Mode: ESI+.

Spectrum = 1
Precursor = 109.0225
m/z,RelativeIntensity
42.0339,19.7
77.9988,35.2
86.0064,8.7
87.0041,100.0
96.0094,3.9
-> No annotation. Retention time: 4.7 min. CE 30.

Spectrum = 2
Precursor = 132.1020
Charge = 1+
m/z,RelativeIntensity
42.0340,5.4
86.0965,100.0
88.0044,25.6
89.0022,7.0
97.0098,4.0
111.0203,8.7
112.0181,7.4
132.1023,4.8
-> Likely formula C6H13NO2 ([M+H]+, ion C6H14NO2+). Likely class: Carboxylic acids and derivatives. Retention time: 4.7 min. CE 30.
Candidates for C6H13NO2 [M+H]+, with the chance of each: Leucine, CC(C)CC(N)C(=O)O (13%); Isoleucine, CCC(C)C(N)C(=O)O (6%); Norleucine, CCCCC(N)C(=O)O (4%); other (77%)

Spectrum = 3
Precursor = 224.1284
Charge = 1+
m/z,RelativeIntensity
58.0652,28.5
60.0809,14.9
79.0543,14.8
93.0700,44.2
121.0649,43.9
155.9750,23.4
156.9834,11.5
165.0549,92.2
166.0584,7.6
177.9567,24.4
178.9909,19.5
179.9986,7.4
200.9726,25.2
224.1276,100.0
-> Composition C12H18NO3+; not identified further. Retention time: 4.7 min. CE 30.

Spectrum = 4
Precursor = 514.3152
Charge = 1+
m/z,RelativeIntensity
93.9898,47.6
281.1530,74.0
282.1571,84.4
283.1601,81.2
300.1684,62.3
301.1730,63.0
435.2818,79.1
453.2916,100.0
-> Unknown. Retention time: 4.7 min. CE 30.

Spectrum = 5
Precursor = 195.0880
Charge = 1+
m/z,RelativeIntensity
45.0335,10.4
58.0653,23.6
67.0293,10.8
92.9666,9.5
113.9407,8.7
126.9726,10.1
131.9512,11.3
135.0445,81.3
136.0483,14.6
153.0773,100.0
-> Composition C8H11N4O2+; not identified further. Retention time: 4.7 min. CE 30.

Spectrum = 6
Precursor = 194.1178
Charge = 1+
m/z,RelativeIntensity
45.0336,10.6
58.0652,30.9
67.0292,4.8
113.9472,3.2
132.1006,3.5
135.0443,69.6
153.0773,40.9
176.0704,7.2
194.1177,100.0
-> Composition C11H16NO2+; not identified further. Retention time: 4.7 min. CE 30.
Candidates for C11H15NO2 [M+H]+, with the chance of each: 1,3-Benzodioxolylbutanamine, CCC(N)Cc1ccc2c(c1)OCO2 (20%); other (80%)

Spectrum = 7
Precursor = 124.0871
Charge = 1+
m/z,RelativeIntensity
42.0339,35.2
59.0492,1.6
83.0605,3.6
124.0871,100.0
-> Likely formula C6H9N3 ([M+H]+, ion C6H10N3+). Retention time: 4.7 min. CE 30.
Candidates for C6H9N3 [M+H]+, with the chance of each: 2,4,6-trimethyl-1,3,5-triazine, Cc1nc(C)nc(C)n1 (43%); 3,3'-Iminobispropanenitrile, N#CCCNCCC#N (10%); 2,5-dimethylpyrimidin-4-amine, Cc1ncc(C)c(N)n1 (3%); other (44%)

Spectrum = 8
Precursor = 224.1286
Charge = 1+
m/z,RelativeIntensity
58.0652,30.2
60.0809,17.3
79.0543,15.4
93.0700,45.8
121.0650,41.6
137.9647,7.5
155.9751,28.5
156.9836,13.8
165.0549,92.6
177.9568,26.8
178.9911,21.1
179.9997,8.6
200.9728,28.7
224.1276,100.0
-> Composition C12H18NO3+; not identified further. Retention time: 4.8 min. CE 30.

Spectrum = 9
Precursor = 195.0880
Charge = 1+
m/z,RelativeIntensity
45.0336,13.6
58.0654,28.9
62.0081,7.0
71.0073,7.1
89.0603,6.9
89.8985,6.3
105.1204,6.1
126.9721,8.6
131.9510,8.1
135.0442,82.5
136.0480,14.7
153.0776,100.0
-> Composition C8H11N4O2+; not identified further. Retention time: 4.8 min. CE 30.

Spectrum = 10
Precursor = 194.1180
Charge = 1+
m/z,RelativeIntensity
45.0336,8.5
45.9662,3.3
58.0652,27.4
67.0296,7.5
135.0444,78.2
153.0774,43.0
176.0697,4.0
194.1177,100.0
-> Composition C11H16NO2+; not identified further. Retention time: 4.8 min. CE 30.
Candidates for C11H15NO2 [M+H]+, with the chance of each: 1,3-Benzodioxolylbutanamine, CCC(N)Cc1ccc2c(c1)OCO2 (7%); CNC(C)Cc1cccc(C(=O)O)c1 (in silico) (3%); other (90%)

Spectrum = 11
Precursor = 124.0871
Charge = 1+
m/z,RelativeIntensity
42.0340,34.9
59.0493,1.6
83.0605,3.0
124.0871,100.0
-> Composition C6H10N3+; not identified further. Retention time: 4.8 min. CE 30.

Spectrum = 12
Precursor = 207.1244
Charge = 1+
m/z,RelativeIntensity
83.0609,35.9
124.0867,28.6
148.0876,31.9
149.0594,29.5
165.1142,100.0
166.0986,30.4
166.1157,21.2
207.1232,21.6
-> Composition C10H15N4O+; not identified further. Retention time: 4.8 min. CE 30.

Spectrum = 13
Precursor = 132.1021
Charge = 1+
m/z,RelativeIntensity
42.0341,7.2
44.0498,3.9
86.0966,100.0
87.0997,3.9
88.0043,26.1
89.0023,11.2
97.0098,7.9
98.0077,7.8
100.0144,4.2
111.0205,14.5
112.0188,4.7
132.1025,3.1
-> Likely formula C6H13NO2 ([M+H]+, ion C6H14NO2+). Likely class: Carboxylic acids and derivatives. Retention time: 4.9 min. CE 30.
Candidates for C6H13NO2 [M+H]+, with the chance of each: Leucine, CC(C)CC(N)C(=O)O (13%); Isoleucine, CCC(C)C(N)C(=O)O (6%); Norleucine, CCCCC(N)C(=O)O (4%); other (77%)

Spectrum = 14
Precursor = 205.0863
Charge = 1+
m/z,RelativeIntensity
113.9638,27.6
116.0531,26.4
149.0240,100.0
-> Composition C12H13O3+; not identified further. Retention time: 4.9 min. CE 30.
Candidates for C12H14O4 [M+H-H2O]+, with the chance of each: Monobutyl phthalate, CCCCOC(=O)c1ccccc1C(=O)O (10%); other (90%)

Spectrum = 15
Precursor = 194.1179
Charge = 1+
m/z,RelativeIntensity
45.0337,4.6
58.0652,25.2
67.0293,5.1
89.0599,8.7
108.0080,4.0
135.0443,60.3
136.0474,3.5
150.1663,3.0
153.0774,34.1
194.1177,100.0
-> Composition C11H16NO2+; not identified further. Retention time: 4.9 min. CE 30.
Candidates for C11H15NO2 [M+H]+, with the chance of each: 1,3-Benzodioxolylbutanamine, CCC(N)Cc1ccc2c(c1)OCO2 (20%); other (80%)

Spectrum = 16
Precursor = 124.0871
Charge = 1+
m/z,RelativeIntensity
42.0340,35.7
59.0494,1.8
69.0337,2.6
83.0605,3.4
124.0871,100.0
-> Likely formula C6H9N3 ([M+H]+, ion C6H10N3+). Retention time: 4.9 min. CE 30.
Candidates for C6H9N3 [M+H]+, with the chance of each: 2,4,6-trimethyl-1,3,5-triazine, Cc1nc(C)nc(C)n1 (26%); 3,3'-Iminobispropanenitrile, N#CCCNCCC#N (10%); 2,5-dimethylpyrimidin-4-amine, Cc1ncc(C)c(N)n1 (3%); other (61%)

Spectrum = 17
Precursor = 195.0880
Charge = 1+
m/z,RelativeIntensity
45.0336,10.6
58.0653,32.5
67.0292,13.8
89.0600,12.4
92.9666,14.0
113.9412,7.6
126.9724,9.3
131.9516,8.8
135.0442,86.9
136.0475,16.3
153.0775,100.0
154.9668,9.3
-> Composition C8H11N4O2+; not identified further. Retention time: 4.9 min. CE 30.

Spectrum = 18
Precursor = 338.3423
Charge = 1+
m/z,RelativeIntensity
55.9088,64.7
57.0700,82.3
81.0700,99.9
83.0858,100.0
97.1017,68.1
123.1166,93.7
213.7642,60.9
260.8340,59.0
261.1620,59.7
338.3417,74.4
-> Composition C22H44NO+; not identified further. Retention time: 4.9 min. CE 30.

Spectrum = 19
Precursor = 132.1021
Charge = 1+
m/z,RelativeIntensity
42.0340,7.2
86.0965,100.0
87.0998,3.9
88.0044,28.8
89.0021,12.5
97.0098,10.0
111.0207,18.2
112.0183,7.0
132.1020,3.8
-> Likely formula C6H13NO2 ([M+H]+, ion C6H14NO2+). Likely class: Carboxylic acids and derivatives. Retention time: 4.9 min. CE 30.
Candidates for C6H13NO2 [M+H]+, with the chance of each: Leucine, CC(C)CC(N)C(=O)O (13%); Isoleucine, CCC(C)C(N)C(=O)O (6%); Norleucine, CCCCC(N)C(=O)O (4%); other (77%)

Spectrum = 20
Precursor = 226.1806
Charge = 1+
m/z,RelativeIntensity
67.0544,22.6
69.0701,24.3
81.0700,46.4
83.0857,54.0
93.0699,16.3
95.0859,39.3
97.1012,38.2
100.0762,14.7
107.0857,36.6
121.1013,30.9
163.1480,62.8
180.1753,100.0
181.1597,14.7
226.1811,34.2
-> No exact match. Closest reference: FA 13:1;O2 ([M+H-H2O]+ 227.1642), shifted by -0.9840 (+HN -O). Ion formula C13H24NO2+. Probably O replaced by NH (such as acid to amide); the site is not known. The link is tentative. Retention time: 4.9 min. CE 30.

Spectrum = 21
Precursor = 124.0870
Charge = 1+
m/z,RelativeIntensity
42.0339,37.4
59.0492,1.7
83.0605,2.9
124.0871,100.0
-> Likely formula C6H9N3 ([M+H]+, ion C6H10N3+). Retention time: 4.9 min. CE 30.
Candidates for C6H9N3 [M+H]+, with the chance of each: 2,4,6-trimethyl-1,3,5-triazine, Cc1nc(C)nc(C)n1 (26%); 3,3'-Iminobispropanenitrile, N#CCCNCCC#N (10%); 2,5-dimethylpyrimidin-4-amine, Cc1ncc(C)c(N)n1 (3%); other (61%)

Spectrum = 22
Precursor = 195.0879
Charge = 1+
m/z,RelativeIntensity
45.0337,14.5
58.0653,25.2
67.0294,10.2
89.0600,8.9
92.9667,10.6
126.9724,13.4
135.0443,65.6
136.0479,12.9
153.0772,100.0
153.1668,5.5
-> Composition C8H11N4O2+; not identified further. Retention time: 4.9 min. CE 30.

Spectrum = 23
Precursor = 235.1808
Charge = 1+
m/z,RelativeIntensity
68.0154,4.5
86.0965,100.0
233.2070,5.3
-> Likely formula C14H22N2O ([M+H]+, ion C14H23N2O+). Retention time: 5.0 min. CE 30.

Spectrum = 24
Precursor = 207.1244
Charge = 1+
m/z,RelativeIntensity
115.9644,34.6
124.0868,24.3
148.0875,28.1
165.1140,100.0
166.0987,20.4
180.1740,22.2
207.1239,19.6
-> Composition C10H15N4O+; not identified further. Retention time: 5.0 min. CE 30.

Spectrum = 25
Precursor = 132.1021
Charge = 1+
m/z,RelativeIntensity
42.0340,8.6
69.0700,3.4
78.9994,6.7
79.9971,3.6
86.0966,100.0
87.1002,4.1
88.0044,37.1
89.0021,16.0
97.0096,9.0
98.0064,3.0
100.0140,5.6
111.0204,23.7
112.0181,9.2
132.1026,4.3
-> Composition C6H14NO2+; not identified further. Likely class: Carboxylic acids and derivatives. Possibly formed in the source. Retention time: 5.0 min. CE 30.

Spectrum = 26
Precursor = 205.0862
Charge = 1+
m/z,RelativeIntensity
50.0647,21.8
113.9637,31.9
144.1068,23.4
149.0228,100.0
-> Composition C12H13O3+; not identified further. Retention time: 5.0 min. CE 30.

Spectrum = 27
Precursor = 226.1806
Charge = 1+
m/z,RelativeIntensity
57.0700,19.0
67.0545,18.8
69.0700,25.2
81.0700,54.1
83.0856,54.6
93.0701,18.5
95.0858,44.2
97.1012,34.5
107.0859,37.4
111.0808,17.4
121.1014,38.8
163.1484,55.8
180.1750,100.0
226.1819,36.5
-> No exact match. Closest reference: FA 13:1;O2 ([M+H-H2O]+ 227.1642), shifted by -0.9840 (+HN -O). That gives C13H24NO2+. Likely change: O replaced by NH (such as acid to amide). The formula is firmer than the structure. Retention time: 5.0 min. CE 30.

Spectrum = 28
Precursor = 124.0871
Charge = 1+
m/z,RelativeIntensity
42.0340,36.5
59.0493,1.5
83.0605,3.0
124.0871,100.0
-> Likely formula C6H9N3 ([M+H]+, ion C6H10N3+). Retention time: 5.0 min. CE 30.
Candidates for C6H9N3 [M+H]+, with the chance of each: 2,4,6-trimethyl-1,3,5-triazine, Cc1nc(C)nc(C)n1 (26%); 3,3'-Iminobispropanenitrile, N#CCCNCCC#N (10%); 2,5-dimethylpyrimidin-4-amine, Cc1ncc(C)c(N)n1 (3%); other (61%)

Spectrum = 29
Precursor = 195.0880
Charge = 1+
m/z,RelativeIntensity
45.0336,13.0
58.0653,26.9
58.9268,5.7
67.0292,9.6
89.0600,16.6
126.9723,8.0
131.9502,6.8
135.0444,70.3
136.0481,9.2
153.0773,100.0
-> Composition C8H11N4O2+; not identified further. Retention time: 5.0 min. CE 30.

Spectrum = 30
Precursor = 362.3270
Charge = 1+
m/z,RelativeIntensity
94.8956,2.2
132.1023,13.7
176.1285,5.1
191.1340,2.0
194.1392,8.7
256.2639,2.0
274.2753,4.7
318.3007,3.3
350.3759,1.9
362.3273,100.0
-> Composition C20H44NO4+; not identified further. Likely class: Organooxygen compounds. Retention time: 5.1 min. CE 30.

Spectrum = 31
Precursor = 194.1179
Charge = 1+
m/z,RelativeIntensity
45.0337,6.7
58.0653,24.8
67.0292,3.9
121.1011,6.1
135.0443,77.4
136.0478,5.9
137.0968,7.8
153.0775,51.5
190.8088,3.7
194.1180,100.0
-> Composition C11H16NO2+; not identified further. Retention time: 5.1 min. CE 30.
Candidates for C11H15NO2 [M+H]+, with the chance of each: 1,3-Benzodioxolylbutanamine, CCC(N)Cc1ccc2c(c1)OCO2 (13%); other (87%)

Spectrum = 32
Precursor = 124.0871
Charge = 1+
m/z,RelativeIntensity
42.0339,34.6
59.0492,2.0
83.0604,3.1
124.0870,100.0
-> Likely formula C6H9N3 ([M+H]+, ion C6H10N3+). Retention time: 5.1 min. CE 30.
Candidates for C6H9N3 [M+H]+, with the chance of each: 2,4,6-trimethyl-1,3,5-triazine, Cc1nc(C)nc(C)n1 (43%); 3,3'-Iminobispropanenitrile, N#CCCNCCC#N (10%); 2,5-dimethylpyrimidin-4-amine, Cc1ncc(C)c(N)n1 (3%); other (44%)

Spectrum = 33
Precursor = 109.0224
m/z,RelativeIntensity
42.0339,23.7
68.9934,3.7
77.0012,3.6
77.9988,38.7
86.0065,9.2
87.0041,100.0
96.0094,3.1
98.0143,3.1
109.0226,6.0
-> Unassigned. Retention time: 5.1 min. CE 30.

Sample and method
Organism: Staphylococcus xylosus
Acquired on: Thermo Orbitrap Exploris 120
Study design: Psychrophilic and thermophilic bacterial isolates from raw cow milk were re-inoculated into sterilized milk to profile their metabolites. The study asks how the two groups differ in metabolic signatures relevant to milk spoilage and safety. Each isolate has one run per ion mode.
This injection: treatment: psychrophilic isolate inoculated, 6.5 C for 10 days; method: positive ion mode; material: sterilized milk culture; group: psychrophile; strain: isolate E63
Dataset: Community structure and metabolite profiles of psychrophiles and thermophiles in bovine raw milk from arid inland areas
